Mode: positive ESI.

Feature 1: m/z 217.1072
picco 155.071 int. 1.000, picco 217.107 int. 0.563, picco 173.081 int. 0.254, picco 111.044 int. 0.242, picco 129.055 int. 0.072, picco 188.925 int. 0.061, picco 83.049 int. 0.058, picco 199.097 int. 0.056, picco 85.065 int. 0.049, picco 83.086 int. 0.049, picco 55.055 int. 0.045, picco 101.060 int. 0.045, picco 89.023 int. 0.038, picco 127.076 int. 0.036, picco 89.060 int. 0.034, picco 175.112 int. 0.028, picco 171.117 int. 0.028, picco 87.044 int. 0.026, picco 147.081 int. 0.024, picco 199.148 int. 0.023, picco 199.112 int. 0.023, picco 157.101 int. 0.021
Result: Not annotated. RT 6.2 min.

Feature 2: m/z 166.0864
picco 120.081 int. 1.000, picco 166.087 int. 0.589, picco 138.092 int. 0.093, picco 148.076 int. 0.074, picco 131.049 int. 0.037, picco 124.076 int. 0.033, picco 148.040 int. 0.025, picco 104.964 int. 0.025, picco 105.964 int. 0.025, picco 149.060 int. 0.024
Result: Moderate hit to Phenylalanine, c1cccc(CC(N)C(=O)O)c1; C9H11NO2 as [M+H]+. The formula is firmer than the structure. (Organic acids and derivatives / Carboxylic acids and derivatives). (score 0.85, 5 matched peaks). RT 6.3 min.

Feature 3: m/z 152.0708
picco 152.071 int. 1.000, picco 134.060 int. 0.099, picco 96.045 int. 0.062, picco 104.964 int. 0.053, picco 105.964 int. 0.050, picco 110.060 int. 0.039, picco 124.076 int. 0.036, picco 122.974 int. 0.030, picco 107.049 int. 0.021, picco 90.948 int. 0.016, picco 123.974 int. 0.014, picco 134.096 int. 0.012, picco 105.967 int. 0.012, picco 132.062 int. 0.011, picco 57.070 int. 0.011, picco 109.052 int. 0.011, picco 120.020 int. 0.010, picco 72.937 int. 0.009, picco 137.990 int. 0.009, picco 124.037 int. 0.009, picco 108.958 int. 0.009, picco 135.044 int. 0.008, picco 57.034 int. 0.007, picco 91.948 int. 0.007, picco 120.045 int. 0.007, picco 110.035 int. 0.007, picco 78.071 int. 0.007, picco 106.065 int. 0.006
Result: Ion formula C8H10NO2+; adduct and structure open. (p = 1.00). RT 6.4 min.
Candidates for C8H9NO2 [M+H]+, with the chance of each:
- 6% Acetaminophen, CC(=O)Nc1ccc(O)cc1
- 4% 2,6,7,8-tetrahydro-1,2-benzoxazin-5-one, O=C1CCCC2=C1C=CNO2
- 90% other

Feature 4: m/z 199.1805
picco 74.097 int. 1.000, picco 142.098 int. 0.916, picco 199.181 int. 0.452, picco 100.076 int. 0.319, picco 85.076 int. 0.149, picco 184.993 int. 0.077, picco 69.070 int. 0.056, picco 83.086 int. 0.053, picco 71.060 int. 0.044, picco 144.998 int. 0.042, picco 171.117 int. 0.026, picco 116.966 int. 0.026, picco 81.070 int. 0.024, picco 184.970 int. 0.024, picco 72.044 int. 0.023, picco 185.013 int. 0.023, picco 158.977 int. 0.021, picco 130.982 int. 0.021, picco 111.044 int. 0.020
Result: Main product ions: 100.076 C5H10NO+, 85.076 C4H9N2+, 74.097 C4H12N+, 69.070 C5H9+. C11H23N2O+; most likely C11H22N2O as [M+H]+. No structure assigned. Likely class: Organic carbonic acids and derivatives. (p = 0.92). RT 6.7 min.
Candidates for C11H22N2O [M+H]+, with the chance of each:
- 26% 3-cyclohexyl-1,1-diethylurea, CCN(CC)C(=O)NC1CCCCC1
- 74% other

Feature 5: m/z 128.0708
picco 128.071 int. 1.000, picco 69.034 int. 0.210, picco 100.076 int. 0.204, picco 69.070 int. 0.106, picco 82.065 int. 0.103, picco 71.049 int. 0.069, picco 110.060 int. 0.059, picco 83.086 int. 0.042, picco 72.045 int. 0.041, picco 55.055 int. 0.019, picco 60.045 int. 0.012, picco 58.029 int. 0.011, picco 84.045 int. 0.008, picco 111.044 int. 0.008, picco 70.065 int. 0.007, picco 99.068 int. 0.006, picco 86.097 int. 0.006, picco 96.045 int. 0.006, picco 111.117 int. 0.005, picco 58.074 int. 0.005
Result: C6H10NO2+; most likely C6H9NO2 as [M+H]+. No structure assigned. (p = 0.85). RT 6.8 min.

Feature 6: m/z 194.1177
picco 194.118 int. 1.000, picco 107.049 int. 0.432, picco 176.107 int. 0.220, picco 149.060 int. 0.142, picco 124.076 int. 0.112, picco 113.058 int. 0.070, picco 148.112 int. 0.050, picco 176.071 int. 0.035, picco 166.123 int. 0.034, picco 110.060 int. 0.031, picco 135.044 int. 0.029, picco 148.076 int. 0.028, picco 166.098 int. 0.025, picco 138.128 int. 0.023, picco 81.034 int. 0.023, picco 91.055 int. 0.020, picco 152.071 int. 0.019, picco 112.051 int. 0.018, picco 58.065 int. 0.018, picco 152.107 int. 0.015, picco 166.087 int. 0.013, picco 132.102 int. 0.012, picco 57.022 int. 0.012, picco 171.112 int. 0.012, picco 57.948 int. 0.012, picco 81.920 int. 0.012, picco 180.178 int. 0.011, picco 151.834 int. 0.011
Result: C11H16NO2+; most likely C11H15NO2 as [M+H]+. No structure assigned. (p = 0.84). RT 6.8 min.

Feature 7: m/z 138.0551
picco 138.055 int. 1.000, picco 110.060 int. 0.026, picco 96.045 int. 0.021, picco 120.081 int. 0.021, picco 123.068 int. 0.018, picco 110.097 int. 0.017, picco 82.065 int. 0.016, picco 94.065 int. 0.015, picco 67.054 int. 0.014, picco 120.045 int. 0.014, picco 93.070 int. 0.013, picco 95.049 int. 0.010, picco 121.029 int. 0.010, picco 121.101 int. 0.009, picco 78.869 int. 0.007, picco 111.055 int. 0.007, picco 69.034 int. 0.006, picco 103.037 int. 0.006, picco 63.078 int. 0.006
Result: Ion formula C7H8NO2+; adduct and structure open. (p = 1.00). RT 6.9 min.

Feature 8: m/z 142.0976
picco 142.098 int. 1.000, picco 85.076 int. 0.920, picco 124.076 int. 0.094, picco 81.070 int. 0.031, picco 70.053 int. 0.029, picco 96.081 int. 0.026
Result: Ion formula C6H12N3O+; adduct and structure open. May be an in-source fragment. (p = 1.00). RT 7.0 min.

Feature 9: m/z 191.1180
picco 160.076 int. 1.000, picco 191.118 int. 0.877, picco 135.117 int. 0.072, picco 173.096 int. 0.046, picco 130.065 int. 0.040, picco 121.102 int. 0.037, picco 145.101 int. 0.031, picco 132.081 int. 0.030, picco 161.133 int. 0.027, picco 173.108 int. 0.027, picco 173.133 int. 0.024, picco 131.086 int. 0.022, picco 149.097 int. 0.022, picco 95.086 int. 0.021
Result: Peaks explained: 160.076 C10H10NO+, 135.117 C10H15+. C11H15N2O+; most likely C11H14N2O as [M+H]+. No structure assigned. (p = 0.94). RT 7.1 min.
Candidates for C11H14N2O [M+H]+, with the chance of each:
- 21% N-Methylserotonin, CNCCc1c[nH]c2ccc(O)cc12
- 5% alline, CN1CCC2(O)c3ccccc3NC12
- 74% other

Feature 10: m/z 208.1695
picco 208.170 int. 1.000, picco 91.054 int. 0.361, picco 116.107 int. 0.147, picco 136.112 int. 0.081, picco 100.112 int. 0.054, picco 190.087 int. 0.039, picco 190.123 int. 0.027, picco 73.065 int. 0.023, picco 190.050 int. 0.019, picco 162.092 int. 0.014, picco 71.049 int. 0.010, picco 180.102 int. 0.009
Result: Ion formula C13H22NO+; adduct and structure open. Likely class: Benzene and substituted derivatives. (p = 1.00). RT 7.2 min.
Candidates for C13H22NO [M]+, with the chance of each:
- 14% C[N+](C)(CCCCO)Cc1ccccc1 (in silico)
- 8% CCC(O)C[N+](C)(C)Cc1ccccc1 (in silico)
- 78% other

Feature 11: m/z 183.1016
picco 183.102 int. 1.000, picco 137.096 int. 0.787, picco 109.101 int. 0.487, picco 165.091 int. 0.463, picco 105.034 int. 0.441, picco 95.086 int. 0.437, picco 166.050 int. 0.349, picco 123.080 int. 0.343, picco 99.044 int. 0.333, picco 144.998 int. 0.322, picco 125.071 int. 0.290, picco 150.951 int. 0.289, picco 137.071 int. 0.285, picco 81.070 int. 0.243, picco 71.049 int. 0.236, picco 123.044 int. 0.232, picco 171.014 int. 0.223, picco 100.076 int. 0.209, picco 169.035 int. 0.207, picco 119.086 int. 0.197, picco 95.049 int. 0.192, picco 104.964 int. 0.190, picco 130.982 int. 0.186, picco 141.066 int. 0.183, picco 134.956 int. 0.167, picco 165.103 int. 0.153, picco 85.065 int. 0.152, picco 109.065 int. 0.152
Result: Fragments: 165.091 C10H13O2+, 137.096 C9H13O+, 109.101 C8H13+. Ion formula C10H15O3+; adduct and structure open. (p = 1.00). RT 7.7 min.

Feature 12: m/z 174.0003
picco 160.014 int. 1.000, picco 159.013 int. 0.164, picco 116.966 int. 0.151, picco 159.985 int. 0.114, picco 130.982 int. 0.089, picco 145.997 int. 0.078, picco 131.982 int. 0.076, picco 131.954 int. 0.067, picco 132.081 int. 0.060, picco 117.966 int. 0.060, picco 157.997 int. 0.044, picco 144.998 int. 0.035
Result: Unknown. RT 7.8 min.

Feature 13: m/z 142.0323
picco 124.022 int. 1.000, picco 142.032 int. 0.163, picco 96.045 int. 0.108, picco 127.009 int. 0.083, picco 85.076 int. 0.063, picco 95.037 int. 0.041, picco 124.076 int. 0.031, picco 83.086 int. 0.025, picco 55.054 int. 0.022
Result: Ion formula C6H8NOS+; adduct and structure open. (p = 1.00). RT 8.0 min.

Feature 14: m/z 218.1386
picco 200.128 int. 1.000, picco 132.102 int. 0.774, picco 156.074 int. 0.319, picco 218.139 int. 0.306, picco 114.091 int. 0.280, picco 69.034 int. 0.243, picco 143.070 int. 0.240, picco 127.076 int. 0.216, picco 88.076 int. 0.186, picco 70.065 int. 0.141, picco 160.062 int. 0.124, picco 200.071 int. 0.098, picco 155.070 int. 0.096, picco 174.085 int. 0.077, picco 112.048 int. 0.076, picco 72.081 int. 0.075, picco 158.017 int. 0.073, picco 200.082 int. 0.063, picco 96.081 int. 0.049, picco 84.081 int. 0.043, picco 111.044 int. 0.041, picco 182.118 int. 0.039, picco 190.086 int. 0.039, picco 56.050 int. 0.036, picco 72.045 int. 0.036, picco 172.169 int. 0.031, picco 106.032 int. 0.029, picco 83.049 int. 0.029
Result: Ion formula C10H20NO4+; adduct and structure open. (p = 1.00). RT 8.2 min.

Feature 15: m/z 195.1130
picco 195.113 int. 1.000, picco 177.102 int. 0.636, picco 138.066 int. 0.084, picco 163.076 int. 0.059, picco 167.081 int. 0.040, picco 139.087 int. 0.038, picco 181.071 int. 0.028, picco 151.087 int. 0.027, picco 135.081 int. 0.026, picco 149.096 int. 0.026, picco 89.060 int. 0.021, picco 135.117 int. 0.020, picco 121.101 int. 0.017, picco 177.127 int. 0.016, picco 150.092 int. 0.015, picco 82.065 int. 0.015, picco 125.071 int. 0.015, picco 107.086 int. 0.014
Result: Ion formula C10H15N2O2+; adduct and structure open. (p = 0.99). RT 8.3 min.

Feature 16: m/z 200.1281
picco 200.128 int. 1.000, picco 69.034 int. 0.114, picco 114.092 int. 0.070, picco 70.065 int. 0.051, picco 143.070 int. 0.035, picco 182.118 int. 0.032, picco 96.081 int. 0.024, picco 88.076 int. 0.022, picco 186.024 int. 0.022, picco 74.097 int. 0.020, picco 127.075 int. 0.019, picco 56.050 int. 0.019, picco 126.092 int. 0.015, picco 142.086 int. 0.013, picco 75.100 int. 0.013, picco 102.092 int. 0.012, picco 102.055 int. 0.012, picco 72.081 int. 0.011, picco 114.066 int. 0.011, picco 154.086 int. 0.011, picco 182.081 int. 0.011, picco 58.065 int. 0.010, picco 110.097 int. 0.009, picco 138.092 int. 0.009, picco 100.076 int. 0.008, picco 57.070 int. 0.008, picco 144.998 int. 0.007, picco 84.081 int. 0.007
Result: Ion formula C10H18NO3+; adduct and structure open. (p = 0.99). RT 8.4 min.

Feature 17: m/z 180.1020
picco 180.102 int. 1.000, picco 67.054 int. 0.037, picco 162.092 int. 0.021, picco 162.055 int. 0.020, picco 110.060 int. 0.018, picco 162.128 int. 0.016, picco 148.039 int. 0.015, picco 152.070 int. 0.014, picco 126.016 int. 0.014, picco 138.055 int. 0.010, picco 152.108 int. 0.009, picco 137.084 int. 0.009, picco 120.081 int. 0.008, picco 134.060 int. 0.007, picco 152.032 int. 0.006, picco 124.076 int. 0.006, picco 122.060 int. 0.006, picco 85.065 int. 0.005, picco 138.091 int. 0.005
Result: Ion formula C10H14NO2+; adduct and structure open. (p = 1.00). RT 8.4 min.
Candidates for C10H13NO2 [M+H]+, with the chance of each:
- 19% fusaric acid, CCCCc1ccc(C(=O)O)nc1
- 4% Maltoxazine, O=C1CCC2=C1N1CCCC1OC2
- 77% other

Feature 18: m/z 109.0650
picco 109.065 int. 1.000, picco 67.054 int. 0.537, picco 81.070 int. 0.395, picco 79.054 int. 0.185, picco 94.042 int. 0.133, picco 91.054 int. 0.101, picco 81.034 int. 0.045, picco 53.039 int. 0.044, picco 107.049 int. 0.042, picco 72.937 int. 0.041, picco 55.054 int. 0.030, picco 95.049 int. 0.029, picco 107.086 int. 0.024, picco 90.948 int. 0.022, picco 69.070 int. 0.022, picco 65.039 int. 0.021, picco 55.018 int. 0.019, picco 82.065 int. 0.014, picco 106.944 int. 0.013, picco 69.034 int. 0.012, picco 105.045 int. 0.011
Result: Fragment formulas: 81.070 C6H9+, 67.054 C5H7+. Ion formula C7H9O+; adduct and structure open. (p = 1.00). RT 8.6 min.

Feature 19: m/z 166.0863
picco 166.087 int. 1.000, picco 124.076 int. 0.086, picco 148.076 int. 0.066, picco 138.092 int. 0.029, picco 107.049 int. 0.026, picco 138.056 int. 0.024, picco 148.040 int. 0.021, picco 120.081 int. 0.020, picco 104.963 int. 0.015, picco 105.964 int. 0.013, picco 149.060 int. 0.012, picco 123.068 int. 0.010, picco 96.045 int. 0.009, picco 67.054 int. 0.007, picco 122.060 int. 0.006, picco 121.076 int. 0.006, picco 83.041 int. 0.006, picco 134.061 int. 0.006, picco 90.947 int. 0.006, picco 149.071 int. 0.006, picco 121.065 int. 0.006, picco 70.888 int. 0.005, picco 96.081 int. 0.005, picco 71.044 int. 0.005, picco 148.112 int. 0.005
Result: Ion formula C9H12NO2+; adduct and structure open. (p = 0.98). RT 8.6 min.
Candidates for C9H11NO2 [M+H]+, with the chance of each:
- 10% O=C1CCC2=C(CCCC2=O)N1
- 7% Methacetin, COc1ccc(NC(C)=O)cc1
- 3% 5,6,7,8-tetrahydro-1H-quinoline-2,4-dione, O=C1CC(=O)C2=C(CCCC2)N1
- 80% other

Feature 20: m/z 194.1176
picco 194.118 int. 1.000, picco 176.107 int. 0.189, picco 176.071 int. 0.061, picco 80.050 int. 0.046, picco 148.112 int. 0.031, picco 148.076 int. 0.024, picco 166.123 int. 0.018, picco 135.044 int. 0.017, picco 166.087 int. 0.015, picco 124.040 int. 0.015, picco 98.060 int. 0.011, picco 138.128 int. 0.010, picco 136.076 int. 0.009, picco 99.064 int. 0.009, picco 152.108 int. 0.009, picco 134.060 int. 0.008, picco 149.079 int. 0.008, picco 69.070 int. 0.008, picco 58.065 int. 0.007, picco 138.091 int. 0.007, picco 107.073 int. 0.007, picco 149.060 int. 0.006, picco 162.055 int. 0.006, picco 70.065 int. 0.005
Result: Fragments: 176.107 C11H14NO+, 166.123 C10H16NO+, 148.112 C10H14N+, 148.076 C9H10NO+, 135.044 C8H7O2+, 80.050 C5H6N+. Ion formula C11H16NO2+; adduct and structure open. (p = 0.99). RT 8.8 min.

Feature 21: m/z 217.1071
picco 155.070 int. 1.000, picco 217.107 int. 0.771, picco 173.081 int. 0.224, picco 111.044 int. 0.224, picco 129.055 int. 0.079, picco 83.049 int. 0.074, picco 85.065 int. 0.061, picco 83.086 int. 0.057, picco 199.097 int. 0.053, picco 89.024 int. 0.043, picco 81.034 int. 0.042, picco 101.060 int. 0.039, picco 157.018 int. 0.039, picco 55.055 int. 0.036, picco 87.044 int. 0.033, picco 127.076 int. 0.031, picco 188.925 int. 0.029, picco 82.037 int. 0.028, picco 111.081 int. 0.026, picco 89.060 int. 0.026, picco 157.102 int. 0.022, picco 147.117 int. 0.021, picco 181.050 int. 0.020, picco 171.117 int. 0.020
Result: Unknown. RT 8.8 min.

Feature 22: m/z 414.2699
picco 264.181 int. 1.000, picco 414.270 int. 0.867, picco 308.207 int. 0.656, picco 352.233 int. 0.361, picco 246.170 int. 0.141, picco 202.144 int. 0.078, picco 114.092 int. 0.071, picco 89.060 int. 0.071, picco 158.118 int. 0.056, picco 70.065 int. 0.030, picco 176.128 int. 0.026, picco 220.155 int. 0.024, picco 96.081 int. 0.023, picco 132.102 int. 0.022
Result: Fragments: 352.233 C16H34NO7+, 308.207 C14H30NO6+, 264.181 C12H26NO5+, 202.144 C10H20NO3+, 114.092 C6H12NO+, 89.060 C4H9O2+. C18H40NO9+; most likely C18H39NO9 as [M+H]+. No structure assigned. (p = 0.96). RT 8.9 min.

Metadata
Mass spectrometer: Q Exactive HF
Preparation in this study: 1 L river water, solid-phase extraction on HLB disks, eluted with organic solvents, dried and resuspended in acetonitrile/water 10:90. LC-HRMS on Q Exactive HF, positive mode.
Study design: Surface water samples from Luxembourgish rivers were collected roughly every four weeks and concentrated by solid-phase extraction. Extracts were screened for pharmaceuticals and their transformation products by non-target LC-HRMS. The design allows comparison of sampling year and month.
Run details: method: LC-HRMS Q Exactive HF, positive mode; extract: solid-phase extraction (HLB disk), acetonitrile/water 10:90; material: river surface water; setting: river, Luxembourg monitoring
Title: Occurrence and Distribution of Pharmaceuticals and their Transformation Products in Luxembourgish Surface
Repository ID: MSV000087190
